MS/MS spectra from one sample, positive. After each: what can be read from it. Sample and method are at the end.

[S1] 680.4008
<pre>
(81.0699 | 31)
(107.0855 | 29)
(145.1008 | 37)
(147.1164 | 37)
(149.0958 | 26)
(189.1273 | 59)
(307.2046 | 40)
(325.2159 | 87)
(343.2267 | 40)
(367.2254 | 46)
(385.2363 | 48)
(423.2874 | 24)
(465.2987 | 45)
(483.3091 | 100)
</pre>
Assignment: C36H58NO11+; most likely C36H54O11 as [M+NH4]+. No structure assigned. Class: Steroids and steroid derivatives. (p = 0.94). It comes off at 196 s.
Peaks: 483.3091 = C30H43O5+; 423.2874 = C28H39O3+; 385.2363 = C24H33O4+; 367.2254 = C24H31O3+; 343.2267 = C22H31O3+; 325.2159 = C22H29O2+; 307.2046 = C22H27O+; 189.1273 = C13H17O+; 149.0958 = C10H13O+; 147.1164 = C11H15+; 145.1008 = C11H13+; 107.0855 = C8H11+; 81.0699 = C6H9+

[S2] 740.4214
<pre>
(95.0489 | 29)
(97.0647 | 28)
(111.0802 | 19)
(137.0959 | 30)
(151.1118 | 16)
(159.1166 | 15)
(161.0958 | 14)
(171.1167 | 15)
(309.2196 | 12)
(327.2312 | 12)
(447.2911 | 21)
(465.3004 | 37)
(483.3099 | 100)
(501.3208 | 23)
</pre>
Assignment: C38H62NO13+; most likely C38H58O13 as [M+NH4]+. No structure assigned. (p = 0.99). It comes off at 202 s.
Peaks: 501.3208 = C30H45O6+; 483.3099 = C30H43O5+; 327.2312 = C22H31O2+; 309.2196 = C22H29O+; 171.1167 = C13H15+; 161.0958 = C11H13O+; 159.1166 = C12H15+; 151.1118 = C10H15O+; 137.0959 = C9H13O+; 111.0802 = C7H11O+; 97.0647 = C6H9O+; 95.0489 = C6H7O+
Candidates for C38H58O13 [M+NH4]+, with the chance of each: CC(=O)OC(C)(C)C=CC(=O)C(C)(O)C1C(O)CC2(C)C3CC=C4C(CC(OC5OC(CO)C(O)C(O)C5O)C(O)C4(C)C)C3(C)C(=O)CC12C, p=0.20; none of these, p=0.80

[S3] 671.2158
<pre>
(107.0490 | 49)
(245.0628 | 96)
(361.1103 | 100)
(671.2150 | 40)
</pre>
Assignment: C28H40NaO17+; most likely C28H40O17 as [M+Na]+. No structure assigned. (p = 0.99). It comes off at 151 s.
Peaks: 671.2150 = C28H40NaO17+ (precursor); 361.1103 = C13H22NaO10+; 245.0628 = C8H14NaO7+; 107.0490 = C7H7O+

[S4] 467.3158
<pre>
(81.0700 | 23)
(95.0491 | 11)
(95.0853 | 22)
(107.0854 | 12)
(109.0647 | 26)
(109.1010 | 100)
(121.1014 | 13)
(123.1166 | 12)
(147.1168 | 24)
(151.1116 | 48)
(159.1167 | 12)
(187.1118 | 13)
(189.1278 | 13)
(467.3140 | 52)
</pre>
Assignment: Ion formula C30H43O4+; adduct and structure open. (p = 0.97). It comes off at 201 s.
Peaks: 467.3140 = C30H43O4+ (precursor); 189.1278 = C13H17O+; 187.1118 = C13H15O+; 159.1167 = C12H15+; 151.1116 = C10H15O+; 147.1168 = C11H15+; 123.1166 = C9H15+; 121.1014 = C9H13+; 109.1010 = C8H13+; 109.0647 = C7H9O+; 107.0854 = C8H11+; 95.0853 = C7H11+; 95.0491 = C6H7O+; 81.0700 = C6H9+

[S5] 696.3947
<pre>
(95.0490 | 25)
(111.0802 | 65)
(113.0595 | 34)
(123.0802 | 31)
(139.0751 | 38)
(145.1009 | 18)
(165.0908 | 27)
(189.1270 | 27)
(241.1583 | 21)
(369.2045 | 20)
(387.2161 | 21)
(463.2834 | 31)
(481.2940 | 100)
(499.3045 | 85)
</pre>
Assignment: Tentative: arvenin III (C36H54O12, [M+NH4]+), CC(C)(O)C=CC(=O)C(C)(O)C1C(O)CC2(C)C3CC=C4C(CC(OC5OC(CO)C(O)C(O)C5O)C(=O)C4(C)C)C3(C)C(=O)CC12C, or a close isomer. It comes off at 192 s.
Peaks: 499.3045 = C30H43O6+; 387.2161 = C23H31O5+; 369.2045 = C23H29O4+; 241.1583 = C17H21O+; 189.1270 = C13H17O+; 145.1009 = C11H13+; 139.0751 = C8H11O2+; 123.0802 = C8H11O+; 113.0595 = C6H9O2+; 111.0802 = C7H11O+; 95.0490 = C6H7O+

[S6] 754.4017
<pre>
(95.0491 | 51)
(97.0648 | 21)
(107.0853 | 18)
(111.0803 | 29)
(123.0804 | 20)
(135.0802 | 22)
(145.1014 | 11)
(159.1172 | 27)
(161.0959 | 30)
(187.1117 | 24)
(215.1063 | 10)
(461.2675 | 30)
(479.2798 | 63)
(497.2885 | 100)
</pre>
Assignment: Best ion formula, uncertain: C38H60NO14+. (p = 0.76). It comes off at 169 s.
Peaks: 497.2885 = C30H41O6+; 215.1063 = C14H15O2+; 187.1117 = C13H15O+; 161.0959 = C11H13O+; 159.1172 = C12H15+; 145.1014 = C11H13+; 135.0802 = C9H11O+; 123.0804 = C8H11O+; 111.0803 = C7H11O+; 107.0853 = C8H11+; 97.0648 = C6H9O+; 95.0491 = C6H7O+

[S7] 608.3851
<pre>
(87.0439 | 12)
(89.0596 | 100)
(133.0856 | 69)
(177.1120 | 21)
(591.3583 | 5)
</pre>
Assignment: C26H54O14, [M+NH4]+: HO-PEG13-OH or an isomer (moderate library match). OCCOCCOCCOCCOCCOCCOCCOCCOCCOCCOCCOCCOCCO. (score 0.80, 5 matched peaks). It comes off at 147 s.
Peaks: 177.1120 = C8H17O4+; 133.0856 = C6H13O3+; 89.0596 = C4H9O2+; 87.0439 = C4H7O2+

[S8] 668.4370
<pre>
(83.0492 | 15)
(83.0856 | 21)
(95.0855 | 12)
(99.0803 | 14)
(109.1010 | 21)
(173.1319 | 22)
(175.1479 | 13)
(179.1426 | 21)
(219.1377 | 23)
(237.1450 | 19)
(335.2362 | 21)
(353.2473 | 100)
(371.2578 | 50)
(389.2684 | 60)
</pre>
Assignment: C36H62NO10+; most likely C36H58O10 as [M+NH4]+. No structure assigned. Class: Steroids and steroid derivatives. (p = 0.90). It comes off at 179 s.
Peaks: 389.2684 = C24H37O4+; 371.2578 = C24H35O3+; 353.2473 = C24H33O2+; 335.2362 = C24H31O+; 219.1377 = C14H19O2+; 179.1426 = C12H19O+; 175.1479 = C13H19+; 173.1319 = C13H17+; 109.1010 = C8H13+; 99.0803 = C6H11O+; 95.0855 = C7H11+; 83.0856 = C6H11+; 83.0492 = C5H7O+

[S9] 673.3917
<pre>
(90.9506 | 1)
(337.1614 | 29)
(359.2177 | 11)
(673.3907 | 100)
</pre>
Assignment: Ion formula C36H58NaO10+; adduct and structure open. Class: Steroids and steroid derivatives. (p = 0.94). It comes off at 180 s.
Peaks: 673.3907 = C36H58NaO10+ (precursor); 359.2177 = C20H32NaO4+; 337.1614 = C16H26NaO6+

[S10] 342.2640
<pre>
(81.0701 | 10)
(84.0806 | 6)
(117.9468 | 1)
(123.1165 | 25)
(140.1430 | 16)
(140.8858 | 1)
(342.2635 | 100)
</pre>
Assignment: Ion formula C19H36NO4+; adduct and structure open. Class: Fatty Acyls. (p = 1.00). It comes off at 197 s.
Peaks: 342.2635 = C19H36NO4+ (precursor); 140.1430 = C9H18N+; 123.1165 = C9H15+; 84.0806 = C5H10N+; 81.0701 = C6H9+

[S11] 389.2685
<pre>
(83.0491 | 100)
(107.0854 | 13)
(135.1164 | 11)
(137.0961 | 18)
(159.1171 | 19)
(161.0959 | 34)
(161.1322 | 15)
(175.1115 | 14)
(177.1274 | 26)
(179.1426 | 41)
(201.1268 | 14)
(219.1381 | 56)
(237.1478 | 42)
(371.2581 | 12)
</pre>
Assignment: Ion formula C24H37O4+; adduct and structure open. (p = 0.99). It comes off at 179 s.
Peaks: 371.2581 = C24H35O3+; 237.1478 = C14H21O3+; 219.1381 = C14H19O2+; 201.1268 = C14H17O+; 179.1426 = C12H19O+; 177.1274 = C12H17O+; 175.1115 = C12H15O+; 161.1322 = C12H17+; 161.0959 = C11H13O+; 159.1171 = C12H15+; 137.0961 = C9H13O+; 135.1164 = C10H15+; 107.0854 = C8H11+; 83.0491 = C5H7O+

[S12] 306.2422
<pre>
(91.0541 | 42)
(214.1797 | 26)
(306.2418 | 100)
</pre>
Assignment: Ion formula C19H32NO2+; adduct and structure open. (p = 1.00). It comes off at 197 s.
Peaks: 306.2418 = C19H32NO2+ (precursor); 214.1797 = C12H24NO2+; 91.0541 = C7H7+

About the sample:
Species: Cucumis melo and Bacillus subtilis
Instrument: Q Exactive
Study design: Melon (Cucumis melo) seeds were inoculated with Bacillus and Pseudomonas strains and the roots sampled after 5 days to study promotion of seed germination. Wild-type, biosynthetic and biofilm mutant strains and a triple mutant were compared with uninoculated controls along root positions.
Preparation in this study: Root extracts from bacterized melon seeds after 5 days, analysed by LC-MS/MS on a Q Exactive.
Material: seed root
Time: 5 days
Genotype: pps knockout
Setting: root position: extremo
Title: Bacterized roots 3
Tags: bacterial interactions
